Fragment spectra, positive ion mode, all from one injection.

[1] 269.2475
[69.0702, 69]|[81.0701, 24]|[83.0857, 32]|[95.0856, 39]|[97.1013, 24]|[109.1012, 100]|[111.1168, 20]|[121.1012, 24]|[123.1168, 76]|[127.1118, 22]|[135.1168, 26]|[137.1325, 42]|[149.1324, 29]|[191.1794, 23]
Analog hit: FA 16:1 | [M+H]+ | delta +14.0157 | +CH2. So [M+H]+ of C17H32O2. Suggests one more CH2 (methylated form or homolog). The scaffold is a hypothesis. Elutes at 323 s.
Annotated peaks: 191.1794 = C14H23+ | 137.1325 = C10H17+ | 135.1168 = C10H15+ | 127.1118 = C8H15O+ | 123.1168 = C9H15+ | 121.1012 = C9H13+ | 111.1168 = C8H15+ | 109.1012 = C8H13+ | 97.1013 = C7H13+ | 95.0856 = C7H11+ | 83.0857 = C6H11+ | 81.0701 = C6H9+ | 69.0702 = C5H9+

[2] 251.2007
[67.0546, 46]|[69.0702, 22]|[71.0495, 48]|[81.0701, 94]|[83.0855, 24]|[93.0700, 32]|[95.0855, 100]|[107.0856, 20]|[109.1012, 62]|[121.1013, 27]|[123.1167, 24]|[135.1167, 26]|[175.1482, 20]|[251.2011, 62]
The ion is C16H27O2+. (p = 1.00). Elutes at 371 s.
Annotated peaks: 251.2011 = C16H27O2+ precursor | 175.1482 = C13H19+ | 135.1167 = C10H15+ | 123.1167 = C9H15+ | 121.1013 = C9H13+ | 109.1012 = C8H13+ | 107.0856 = C8H11+ | 95.0855 = C7H11+ | 93.0700 = C7H9+ | 83.0855 = C6H11+ | 81.0701 = C6H9+ | 71.0495 = C4H7O+ | 69.0702 = C5H9+ | 67.0546 = C5H7+

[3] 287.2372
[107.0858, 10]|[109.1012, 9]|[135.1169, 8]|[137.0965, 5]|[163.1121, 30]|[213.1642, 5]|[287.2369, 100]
Likely formula C20H30O ([M+H]+, ion C20H31O+). (p = 0.86). Elutes at 373 s.
Annotated peaks: 287.2369 = C20H31O+ precursor | 213.1642 = C16H21+ | 163.1121 = C11H15O+ | 137.0965 = C9H13O+ | 135.1169 = C10H15+ | 109.1012 = C8H13+ | 107.0858 = C8H11+

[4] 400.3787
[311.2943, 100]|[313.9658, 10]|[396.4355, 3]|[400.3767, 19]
The ion is C24H50NO3+. (p = 0.96). Elutes at 350 s.
Annotated peaks: 400.3767 = C24H50NO3+ precursor | 311.2943 = C20H39O2+

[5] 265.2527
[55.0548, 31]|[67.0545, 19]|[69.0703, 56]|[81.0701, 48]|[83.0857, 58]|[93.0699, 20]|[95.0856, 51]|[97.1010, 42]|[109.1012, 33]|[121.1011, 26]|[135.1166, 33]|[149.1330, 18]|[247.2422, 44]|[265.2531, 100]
[M+H-H2O]+ of FA 18:1, C18H34O2; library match, given at the level the spectrum supports. Elutes at 378 s.
Annotated peaks: 265.2531 = C18H33O+ precursor | 247.2422 = C18H31+ | 149.1330 = C11H17+ | 135.1166 = C10H15+ | 121.1011 = C9H13+ | 109.1012 = C8H13+ | 97.1010 = C7H13+ | 95.0856 = C7H11+ | 93.0699 = C7H9+ | 83.0857 = C6H11+ | 81.0701 = C6H9+ | 69.0703 = C5H9+ | 67.0545 = C5H7+ | 55.0548 = C4H7+

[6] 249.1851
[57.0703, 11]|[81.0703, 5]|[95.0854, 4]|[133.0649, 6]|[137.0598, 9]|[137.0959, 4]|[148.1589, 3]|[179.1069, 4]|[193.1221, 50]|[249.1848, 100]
The ion is C16H25O2+. (p = 1.00). Elutes at 313 s.
Annotated peaks: 249.1848 = C16H25O2+ precursor | 193.1221 = C12H17O2+ | 179.1069 = C11H15O2+ | 137.0959 = C9H13O+ | 137.0598 = C8H9O2+ | 133.0649 = C9H9O+ | 95.0854 = C7H11+ | 81.0703 = C6H9+ | 57.0703 = C4H9+

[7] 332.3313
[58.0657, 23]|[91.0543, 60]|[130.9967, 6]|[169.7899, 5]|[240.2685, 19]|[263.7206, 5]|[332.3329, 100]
The ion is C23H42N+. (p = 1.00). Elutes at 324 s.
Annotated peaks: 332.3329 = C23H42N+ precursor | 240.2685 = C16H34N+ | 91.0543 = C7H7+ | 58.0657 = C3H8N+

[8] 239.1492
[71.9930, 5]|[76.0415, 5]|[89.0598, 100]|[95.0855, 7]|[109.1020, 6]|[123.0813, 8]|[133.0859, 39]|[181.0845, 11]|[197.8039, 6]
The ion is C10H23O6+. Likely class: Organooxygen compounds. May be an in-source fragment. (p = 1.00). Elutes at 341 s.
Annotated peaks: 133.0859 = C6H13O3+ | 123.0813 = C8H11O+ | 109.1020 = C8H13+ | 95.0855 = C7H11+ | 89.0598 = C4H9O2+

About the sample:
Source: Homo sapiens
Acquired on: Q Exactive
Study design: Untargeted LC-MS/MS profiling of plasma from patients with osteoarthritis. The runs are individual patient samples together with pooled QC and blanks, with no comparison groups.
Clinical group: osteoarthritis
Material: plasma
Study: 05122022 Osteoarthritis plasma
Keywords: plasma, arthritis
Accession: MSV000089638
